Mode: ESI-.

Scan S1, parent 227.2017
{"mz_values": [59.014, 67.953, 68.995, 97.064, 130.942, 148.973, 227.201], "intensity_values": [41, 8, 8, 7, 7, 9, 100], "assignment": ["C2H3O2- (C12H24 lost)", "", "", "", "", "", "precursor"]}
Assignment: C14H27O2-; most likely C14H28O2 as [M-H]-. No structure assigned. Elutes at 352 s. Collision energy 35.
Possible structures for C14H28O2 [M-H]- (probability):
Dodecyl acetate, CCCCCCCCCCCCOC(C)=O: 0.13
not listed: 0.87

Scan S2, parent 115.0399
{"mz_values": [59.013, 71.014, 71.050, 95.893], "intensity_values": [9, 100, 15, 7], "assignment": ["C2H3O2- (C3H4O lost)", "C3H3O2- (C2H4O lost)", "C4H7O- (CO2 lost)", ""]}
Assignment: C5H7O3-; most likely C5H8O3 as [M-H]-. No structure assigned. Elutes at 352 s. Collision energy 35.
Possible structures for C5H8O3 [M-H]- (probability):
3-ethenoxypropanoic acid, C=COCCC(=O)O: 0.09
3-hydroxycyclobutane-1-carboxylic acid, O=C(O)C1CC(O)C1: 0.05
4-methyloxetane-2-carboxylic acid, CC1CC(C(=O)O)O1: 0.04
3-hydroxy-2-methylidenebutanoic acid, C=C(C(=O)O)C(C)O: 0.03
not listed: 0.79

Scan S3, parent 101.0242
{"mz_values": [57.034, 59.014, 101.024], "intensity_values": [100, 17, 5], "assignment": ["C3H5O- (CO2 lost)", "C2H3O2- (C2H2O lost)", "precursor"]}
Assignment: C4H5O3-; most likely C4H6O3 as [M-H]-. No structure assigned. Elutes at 353 s. Collision energy 35.
Possible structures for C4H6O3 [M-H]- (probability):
CC(=O)C=C(O)O (in silico): 0.14
4-methylideneoxetane-2,2-diol, C=C1CC(O)(O)O1: 0.04
3,3-dihydroxycyclobutan-1-one, O=C1CC(O)(O)C1: 0.04
not listed: 0.78

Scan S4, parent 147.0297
{"mz_values": [57.034, 85.029, 101.024, 102.056, 103.040, 103.059, 128.035, 129.019, 147.030], "intensity_values": [51, 63, 43, 33, 33, 12, 11, 100, 11], "assignment": ["C3H5O- (C2H2O4 lost)", "C4H5O2- (CH2O3 lost)", "C4H5O3- (CH2O2 lost)", "", "C4H7O3- (CO2 lost)", "", "", "C5H5O4- (H2O lost)", "precursor"]}
Assignment: The ion is C5H7O5-. Elutes at 353 s. Collision energy 35.

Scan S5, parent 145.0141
{"mz_values": [57.034, 59.014, 65.943, 101.024, 102.056], "intensity_values": [22, 100, 10, 19, 29], "assignment": ["C3H5O- (C2O4 lost)", "C2H3O2- (C3H2O3 lost)", "", "C4H5O3- (CO2 lost)", ""]}
Assignment: The ion is C5H5O5-. Elutes at 354 s. Collision energy 35.

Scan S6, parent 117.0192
{"mz_values": [57.943, 59.013, 73.029, 75.008, 99.008, 99.925, 117.019], "intensity_values": [5, 12, 100, 4, 6, 8, 9], "assignment": ["", "C2H3O2- (C2H2O2 lost)", "C3H5O2- (CO2 lost)", "C2H3O3- (C2H2O lost)", "C4H3O3- (H2O lost)", "", "precursor"]}
Assignment: The ion is C4H5O4-. Elutes at 355 s. Collision energy 35.

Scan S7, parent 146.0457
{"mz_values": [102.056, 128.035, 146.045], "intensity_values": [100, 38, 15], "assignment": ["C4H8NO2- (CO2 lost)", "C5H6NO3- (H2O lost)", "precursor"]}
Assignment: The ion is C5H8NO4-. Likely class: Carboxylic acids and derivatives. Elutes at 355 s. Collision energy 35.

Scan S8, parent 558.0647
{"mz_values": [78.959, 96.969, 134.047, 158.925, 192.990, 211.001, 272.957, 346.055, 408.011, 558.064], "intensity_values": [91, 41, 11, 19, 7, 9, 5, 100, 6, 47], "assignment": ["O3P-", "H2O4P-", "C5H4N5-", "", "C5H6O6P-", "C5H8O7P-", "", "C10H13N5O7P-", "", "precursor"]}
Assignment: Putatively Adenosine 5'-diphosphoribose (C15H23N5O14P2, [M-H]-): Nc1ncnc2c1ncn2C1OC(COP(=O)(O)OP(=O)(O)OCC2OC(O)C(O)C2O)C(O)C1O The spectrum does not separate it from Nc1ncnc2c1ncn2C1OC(COP(=O)(O)OP(=O)(O)OCC(O)C(O)C(O)C=O)C(O)C1O. (Nucleosides, nucleotides, and analogues > Purine nucleotides). Elutes at 355 s. Collision energy 35.

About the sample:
Organism: Vibrio cholerae
MS platform: Thermo Fusion Orbitrap
Method: hilic neg
Material: bacterial cells
Strain: N16961 background
Genotype: wild type
This injection: sample source: Bacterial origin
Title: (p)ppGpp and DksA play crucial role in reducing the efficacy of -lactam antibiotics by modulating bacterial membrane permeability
